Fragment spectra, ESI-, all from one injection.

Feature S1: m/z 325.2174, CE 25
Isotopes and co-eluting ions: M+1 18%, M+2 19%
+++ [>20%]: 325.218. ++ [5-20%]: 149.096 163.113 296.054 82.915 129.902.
Ion formula C22H29O2-; adduct and structure open. (p = 0.94). Observed at 8.7 min.
Fragment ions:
  325.218: C22H29O2- (precursor)
  163.113: C11H15O- (loss of C11H14O)
  149.096: C10H13O- (loss of C12H16O)

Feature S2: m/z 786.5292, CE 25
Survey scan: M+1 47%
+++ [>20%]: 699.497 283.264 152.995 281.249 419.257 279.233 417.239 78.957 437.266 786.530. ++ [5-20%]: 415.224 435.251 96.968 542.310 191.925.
Fragments are those of a phosphatidylserine. Mass fits PS 36:2, C42H78NO10P, as [M-H]-. Only the total of carbons and double bonds is known. Observed at 8.7 min.
Fragment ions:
  786.530: C42H77NO10P- (precursor)
  699.497: C39H72O8P- (loss of C3H5NO2)
  542.310: C24H49NO10P-
  437.266: C21H42O7P-
  435.251: C21H40O7P-
  419.257: C21H40O6P-
  283.264: C18H35O2-
  281.249: C18H33O2-
  279.233: C18H31O2-
  152.995: C3H6O5P-

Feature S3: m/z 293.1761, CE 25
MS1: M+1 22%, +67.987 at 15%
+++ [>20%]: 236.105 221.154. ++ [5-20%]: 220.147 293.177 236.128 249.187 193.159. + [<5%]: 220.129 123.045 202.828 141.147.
C17H25O4-; most likely C17H26O4 as [M-H]-. No structure assigned. (p = 0.97). Observed at 8.7 min.
Ranked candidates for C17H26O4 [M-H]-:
  CC(C)(C)C1=CC(O)(CCC(=O)O)C=C(C(C)(C)C)C1=O, p=0.36
  CCOC(=O)C1=CC(O)(C(C)(C)C)C(=O)C(C(C)(C)C)=C1, p=0.04
  (3,5-ditert-butyl-4-hydroxyphenyl) 3-hydroxypropanoate, CC(C)(C)c1cc(OC(=O)CCO)cc(C(C)(C)C)c1O, p=0.04
  none of these, p=0.56
Fragment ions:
  293.177: C17H25O4- (precursor)
  236.105: C13H16O4-•
  221.154: C14H21O2- (loss of C3H4O2)
  220.147: C14H20O2-•
  193.159: C13H21O- (loss of C4H4O3)

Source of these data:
Source: Homo sapiens
Instrument: Thermo Q Exactive Orbitrap
Run details: a blank or control run
This injection: method: negative ion mode; strain: RCC4; extract: methanol-chloroform lipid extraction; material: renal cancer cells; genotype: control shRNA (shNC); medium: DMEM with 10% fetal bovine serum
Data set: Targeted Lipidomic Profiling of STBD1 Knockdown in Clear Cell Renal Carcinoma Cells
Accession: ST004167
